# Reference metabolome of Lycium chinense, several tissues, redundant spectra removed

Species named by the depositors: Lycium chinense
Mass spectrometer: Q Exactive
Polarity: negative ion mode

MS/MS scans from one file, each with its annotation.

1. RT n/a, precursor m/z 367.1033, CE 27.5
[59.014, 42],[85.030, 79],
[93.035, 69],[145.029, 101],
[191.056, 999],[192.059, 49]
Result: The precursor loses C10H8O3 (a feruloyl unit) to 191.056. Marker ions: 191.056 quinate. 3-O-Feruloylquinic acid, C17H20O9, [M-H]-, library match (level 2). SMILES COc1cc(C=CC(=O)OC2CC(O)(C(=O)O)CC(O)C2O)ccc1O. Belongs to Organooxygen compounds.

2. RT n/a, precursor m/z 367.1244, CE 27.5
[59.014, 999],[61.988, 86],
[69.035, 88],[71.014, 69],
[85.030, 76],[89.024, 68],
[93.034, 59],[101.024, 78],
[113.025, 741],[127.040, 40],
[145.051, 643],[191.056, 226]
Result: Ion formula C14H23O11-; adduct and structure open.

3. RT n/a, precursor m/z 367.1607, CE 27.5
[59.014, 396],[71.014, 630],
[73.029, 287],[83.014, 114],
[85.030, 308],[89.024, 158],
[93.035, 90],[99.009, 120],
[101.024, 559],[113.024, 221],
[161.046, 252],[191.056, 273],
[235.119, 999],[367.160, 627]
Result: Ion formula C15H27O10-; adduct and structure open.

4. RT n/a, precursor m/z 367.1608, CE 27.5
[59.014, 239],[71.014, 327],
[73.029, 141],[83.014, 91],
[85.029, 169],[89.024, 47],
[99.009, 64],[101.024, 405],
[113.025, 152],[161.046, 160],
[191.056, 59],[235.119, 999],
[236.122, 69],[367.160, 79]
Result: Peaks explained: 235.119 C10H19O6-, 101.024 C4H5O3-, 71.014 C3H3O2-. Level 3: related to the [M-H]- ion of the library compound, CCCOC1OC(CO)C(O)C(O)C1OC1OCC(O)C(O)C1O, with +CH2 (+14.0157 Da). That gives C15H28O10 ([M-H]-). Reads as one more CH2 (methylated form or homolog).

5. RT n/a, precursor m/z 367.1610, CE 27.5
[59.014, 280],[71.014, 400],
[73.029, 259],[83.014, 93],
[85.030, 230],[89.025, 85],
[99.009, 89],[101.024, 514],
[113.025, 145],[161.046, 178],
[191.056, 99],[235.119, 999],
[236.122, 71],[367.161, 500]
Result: Ion formula C15H27O10-; adduct and structure open.

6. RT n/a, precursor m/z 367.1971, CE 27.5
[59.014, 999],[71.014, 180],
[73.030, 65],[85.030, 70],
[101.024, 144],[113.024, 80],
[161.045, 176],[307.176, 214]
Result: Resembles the [M+HCOO]- spectrum of 2-(hydroxymethyl)-6-(3-hydroxy-6-methylheptoxy)oxane-3,4,5-triol (CC(C)CCC(O)CCOC1OC(CO)C(O)C(O)C1O, m/z 353.1817); the precursor differs by +CH2. Formula C15H30O7, [M+HCOO]-. Reads as one more CH2 (methylated form or homolog). The formula is firmer than the structure.

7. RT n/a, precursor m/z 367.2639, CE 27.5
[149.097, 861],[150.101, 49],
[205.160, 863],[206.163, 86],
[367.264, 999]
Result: Fragment formulas: 205.160 C14H21O-, 149.097 C10H13O-. Likely formula C25H36O2 ([M-H]-, ion C25H35O2-). Likely class: Benzene and substituted derivatives.
Possible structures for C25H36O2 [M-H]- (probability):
  18% CC(C)(C)CC(C)(C)c1ccc(O)c(Cc2cc(C(C)(C)C)ccc2O)c1 (in silico)
  4% CC(C)(C)c1cc(Cc2cccc(C(C)(C)C)c2O)c(O)c(C(C)(C)C)c1
  3% CC(C)(C)c1ccc(O)c(Cc2cc(C(C)(C)C)cc(C(C)(C)C)c2O)c1 (in silico)
  75% other

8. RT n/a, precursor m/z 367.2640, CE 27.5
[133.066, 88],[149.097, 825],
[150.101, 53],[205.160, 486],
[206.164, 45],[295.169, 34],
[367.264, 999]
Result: Likely formula C25H36O2 ([M-H]-, ion C25H35O2-). Likely class: Benzene and substituted derivatives.
Possible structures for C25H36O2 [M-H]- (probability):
  18% CC(C)(C)CC(C)(C)c1ccc(O)c(Cc2cc(C(C)(C)C)ccc2O)c1 (in silico)
  4% CC(C)(C)c1cc(Cc2cccc(C(C)(C)C)c2O)c(O)c(C(C)(C)C)c1
  3% CC(C)(C)c1ccc(O)c(Cc2cc(C(C)(C)C)cc(C(C)(C)C)c2O)c1 (in silico)
  75% other

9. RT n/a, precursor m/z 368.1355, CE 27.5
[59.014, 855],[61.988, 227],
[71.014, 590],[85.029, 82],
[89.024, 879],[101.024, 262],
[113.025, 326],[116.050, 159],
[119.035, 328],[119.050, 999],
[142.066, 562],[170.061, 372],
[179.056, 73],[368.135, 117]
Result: Ion formula C17H22NO8-; adduct and structure open.

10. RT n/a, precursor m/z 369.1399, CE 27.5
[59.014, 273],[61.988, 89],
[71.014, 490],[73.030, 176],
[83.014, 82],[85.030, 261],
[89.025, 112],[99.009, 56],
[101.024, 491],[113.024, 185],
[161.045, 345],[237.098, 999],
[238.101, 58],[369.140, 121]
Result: Fragment formulas: 237.098 C9H17O7-, 161.045 C6H9O5-, 101.024 C4H5O3-, 85.030 C4H5O2-, 71.014 C3H3O2-, 59.014 C2H3O2-. Likely formula C14H26O11 ([M-H]-, ion C14H25O11-).

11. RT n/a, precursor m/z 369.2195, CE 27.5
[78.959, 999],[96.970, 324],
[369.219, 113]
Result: Likely formula C20H35O4P ([M-H]-, ion C20H34O4P-). Likely class: Prenol lipids.
Possible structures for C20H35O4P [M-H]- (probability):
  25% CC(C)=CCCC(C)=CCCC(C)=CCCC(C)=CCOP(=O)(O)O
  3% C=C1CCC2C(C)(C)CCCC2(C)C1CCC(C)=CCOP(=O)(O)O (in silico)
  72% other

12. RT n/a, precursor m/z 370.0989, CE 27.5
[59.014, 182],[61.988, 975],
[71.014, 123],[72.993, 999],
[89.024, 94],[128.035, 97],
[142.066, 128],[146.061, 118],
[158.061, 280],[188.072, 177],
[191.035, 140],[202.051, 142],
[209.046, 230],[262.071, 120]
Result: Level 4: C12H20NO12-.
